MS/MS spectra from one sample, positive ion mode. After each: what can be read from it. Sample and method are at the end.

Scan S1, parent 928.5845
184.0725 22
651.5337 999
870.5991 238
911.5640 158 C49H84O13P+ loss of NH3
928.5897 218 C49H87NO13P+ (precursor)
Best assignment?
Composition C49H87NO13P+; not identified further. Likely class: Glycerophospholipids. (p = 1.00). It comes off at 5.8 min.

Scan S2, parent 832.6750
184.0735 999 C5H15NO4P+
185.0739 157
195.0343 862
369.3533 558 C27H45+
487.3694 130
559.4348 174
587.4526 125
603.5272 366
615.4979 244
649.4988 257
649.5259 530
770.5696 218
770.6050 123 C44H85NO7P+ loss of C3H10O
772.6035 243
773.5048 599
815.6054 140
815.6721 442
815.6955 204
What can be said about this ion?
[M+H]+ of PC 39:0, C47H94NO8P (rule-based lipid annotation). It comes off at 9.0 min.

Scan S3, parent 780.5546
86.0978 13
125.0003 29 C2H6O4P+
184.0732 343 C5H15NO4P+
184.9616 19
496.3395 22 C24H51NO7P+
524.3124 10
778.0502 67
780.5506 999 C44H79NO8P+ (precursor)
Identity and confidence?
PC 36:5, C44H78NO8P, [M+H]+; phosphatidylcholine by its class-specific fragments. It comes off at 5.9 min.

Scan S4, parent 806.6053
184.0729 999 C5H15NO4P+
651.5296 39
760.5834 96
761.5798 61
784.5854 68
785.5753 30
786.5989 842
787.5986 67
803.9462 21
Best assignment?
Formula only (level 4): ion C47H85NO7P+; adduct uncertain. It comes off at 7.0 min.

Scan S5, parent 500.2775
62.0612 16 C2H8NO+
93.0744 13
119.0862 11
147.1150 32
160.1434 8
359.2559 297
359.2784 56
482.2709 142 C25H41NO6P+ loss of H2O
491.3597 44
500.2757 999 C25H43NO7P+ (precursor)
Identity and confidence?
LPE 20:5, C25H42NO7P, [M+H]+; lysophosphatidylethanolamine by its class-specific fragments. Double-bond position and branching are not determined. It comes off at 1.2 min.

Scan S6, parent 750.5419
184.0734 25 C5H15NO4P+
203.1797 14
269.2263 12
292.2990 14
305.2840 8
359.2592 65 C23H35O3+
361.2745 385 C23H37O3+
364.2598 16 C18H39NO4P+
387.2895 47 C25H39O3+
390.2773 244 C20H41NO4P+
392.2921 37 C20H43NO4P+
464.3131 11
484.2827 34 C25H43NO6P+
609.5229 203
732.5318 24 C43H75NO6P+ loss of H2O
748.1314 8
750.5439 999 C43H77NO7P+ (precursor)
Best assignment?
Composition C43H77NO7P+; not identified further. Likely class: Glycerophospholipids. (p = 0.99). It comes off at 6.9 min.

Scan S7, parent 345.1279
75.9943 21
93.0188 35
95.0167 25
110.0594 67 C6H8NO+
141.0196 25
152.0701 999 C8H10NO2+ loss of C6H11NO6
181.9983 38
183.9952 124
185.9925 35
237.0003 21
328.1018 241 C14H18NO8+ loss of NH3
345.1269 169 C14H21N2O8+ (precursor)
Which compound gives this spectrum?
Acetaminophen glucuronide, CC(=O)Nc1ccc(OC2OC(C(=O)O)C(O)C(O)C2O)cc1 or a close isomer (C14H17NO8, [M+NH4]+). Likely class: Organooxygen compounds. (p = 0.95). It comes off at 0.4 min.
Chance of each structure for C14H17NO8 [M+NH4]+: Acetaminophen glucuronide, CC(=O)Nc1ccc(OC2OC(C(=O)O)C(O)C(O)C2O)cc1: 95% | something else: 5%

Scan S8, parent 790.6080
184.0737 999
550.3294 46 C28H50NNaO6P+
649.5197 360
788.0388 32
Identity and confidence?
Composition C45H86NNaO6P+; not identified further. This ion alone may not settle the call. (p = 0.92). It comes off at 6.6 min.

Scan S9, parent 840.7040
285.2224 25 C20H29O+
519.4383 83
521.4545 287 C33H61O4+
541.4252 32 C35H57O4+
543.4393 48 C35H59O4+
545.4536 28
547.4706 21 C35H63O4+
567.4402 41 C37H59O4+
569.4531 55
573.4847 47
575.5001 51
595.4664 46
597.4847 40
599.4999 18
601.5176 67 C39H69O4+
623.5009 36 C41H67O4+
823.6779 116 C53H91O6+ loss of NH3
840.7039 999 C53H94NO6+ (precursor)
Annotation?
Likely formula C53H90O6 ([M+NH4]+, ion C53H94NO6+). Likely class: Glycerolipids. (p = 0.96). It comes off at 9.7 min.

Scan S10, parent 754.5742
86.0955 6
184.0729 271 C5H15NO4P+
185.0740 9
477.3105 5
571.4625 17
613.5073 6
695.4704 7
732.5492 115
732.6008 9
733.5315 24
733.5623 65
752.1379 11
754.5743 999 C43H81NO7P+ (precursor)
Which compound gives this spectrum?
The ion is best explained as C43H81NO7P+. It comes off at 6.3 min.

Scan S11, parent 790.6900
261.2214 14
263.2368 15
491.4091 129 C31H55O4+
493.4244 455 C31H57O4+
495.4392 140 C31H59O4+
517.4225 166
519.4397 278 C33H59O4+
521.4535 34
545.4557 180 C35H61O4+
547.4703 93 C35H63O4+
549.4827 11
573.4869 356 C37H65O4+
575.5020 132 C37H67O4+
601.5167 113 C39H69O4+ loss of C10H23NO2
755.6514 21 C49H87O5+ loss of H2O + NH3
773.6598 102
788.1574 13
790.6878 999 C49H92NO6+ (precursor)
Identity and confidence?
Composition C49H92NO6+; not identified further. Likely class: Glycerolipids. (p = 1.00). It comes off at 9.7 min.

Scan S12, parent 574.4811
95.0862 22
135.1164 31
159.1191 23
195.0366 28
277.2166 255 C18H29O2+
279.2310 230 C18H31O2+
373.3085 43 C25H41O2+
445.3386 28
473.3632 83 C30H49O4+ loss of C6H15N
475.3797 22
487.3715 52
521.4394 65 C36H57O2+ loss of 2 H2O + NH3
539.3508 24
539.4313 22
539.4474 66 C36H59O3+ loss of H2O + NH3
556.4632 26
557.4555 999 C36H61O4+ loss of NH3
574.4815 841 C36H64NO4+ (precursor)
Annotation?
Composition C36H64NO4+; not identified further. (p = 0.99). It comes off at 3.7 min.

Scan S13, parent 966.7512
201.1634 11 C15H21+
267.2096 11 C20H27+
269.2252 6
285.2202 10 C20H29O+
293.2268 6
311.2378 9
337.2729 40 C21H37O3+
361.2715 6
385.2705 7
621.4857 245 C41H65O4+
623.5004 6
645.4849 56 C43H65O4+
647.5012 241 C43H67O4+
669.4828 49
671.4979 8
949.7200 75
963.6376 9
966.7497 999 C63H100NO6+ (precursor)
Identity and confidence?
Composition C63H100NO6+; not identified further. Likely class: Glycerolipids. (p = 0.99). It comes off at 9.7 min.

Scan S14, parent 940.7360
201.1633 25 C15H21+
267.2106 27 C20H27+
285.2208 27 C20H29O+
337.2733 80 C21H37O3+
359.2576 15
595.4699 38 C39H63O4+
619.4718 50 C41H63O4+
621.4861 551 C41H65O4+
623.5018 14
643.4693 70 C43H63O4+
645.4854 17
647.4966 13
923.7106 108 C61H95O6+ loss of NH3
937.7076 14
940.7333 999 C61H98NO6+ (precursor)
What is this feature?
Lipid: TG 58:12 (C61H94O6, [M+NH4]+). It comes off at 9.6 min.

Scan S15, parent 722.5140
184.0730 17
201.1637 9
266.2837 19 C18H36N+
279.2670 20 C19H35O+
359.2578 425 C23H35O3+
364.2608 215 C18H39NO4P+
438.2971 10
482.2656 34 C25H41NO6P+
581.4929 140
704.4998 18 C41H71NO6P+ loss of H2O
722.5125 999 C41H73NO7P+ (precursor)
Annotation?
Likely formula C41H72NO7P ([M+H]+, ion C41H73NO7P+). Likely class: Glycerophospholipids. (p = 1.00). It comes off at 6.4 min.

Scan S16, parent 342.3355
71.0884 59
149.1327 55 C11H17+ loss of C10H27NO2
153.1279 62 C10H17O+ loss of C11H27NO
163.1476 53 C12H19+ loss of C9H25NO2
171.1398 53
181.1584 51 C12H21O+ loss of C9H23NO
195.1767 55
199.1668 81
209.1894 54
213.1815 99
227.2028 81
241.2189 105
255.2311 78 C16H31O2+ loss of C5H13N
269.2485 124 C17H33O2+ loss of C4H11N
289.2873 113
307.2995 168 C21H39O+ loss of H2O + NH3
325.3117 999 C21H41O2+ loss of NH3
342.3363 387 C21H44NO2+ (precursor)
Annotation?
Composition C21H44NO2+; not identified further. (p = 0.99). It comes off at 4.1 min.
Chance of each structure for C21H40O2 [M+NH4]+: 10-[(1R,2S)-2-octylcyclopropyl]decanoic acid, CCCCCCCCC1CC1CCCCCCCCCC(=O)O: 10% | something else: 90%

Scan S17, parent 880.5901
521.5096 39
603.5342 999 C39H71O4+
781.5594 40
845.6126 58
863.5875 225 C45H86NO12P+•
880.5853 172 C45H87NO13P+ (precursor)
What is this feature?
Composition C45H87NO13P+; not identified further. Likely class: Glycerophospholipids. (p = 0.99). It comes off at 5.9 min.

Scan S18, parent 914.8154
577.5149 38
589.5195 22 C38H69O4+
591.5348 32 C38H71O4+
593.5460 26
599.5013 28 C39H67O4+
601.5164 83 C39H69O4+
603.5320 53 C39H71O4+
605.5501 12 C39H73O4+
615.5334 130 C40H71O4+
617.5462 116
627.5337 33 C41H71O4+
629.5496 21 C41H73O4+
632.6270 13 C46H80+•
634.6490 26 C42H84NO2+
641.5441 19
896.8728 85
897.7858 66
914.8159 999 C58H108NO6+ (precursor)
Which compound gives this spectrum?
Composition C58H108NO6+; not identified further. Likely class: Glycerolipids. (p = 0.99). It comes off at 10.6 min.

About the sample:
Organism or sample type: Homo sapiens
Sample: treatment: before aromatase inhibitor therapy; clinical group: stopped therapy within 6 months due to arthralgia; material: serum; method: positive mode; time: baseline
Dataset: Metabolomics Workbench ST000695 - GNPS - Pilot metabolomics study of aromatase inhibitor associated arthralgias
Keywords: Metabolomics Workbench, ST000695, MS analysis
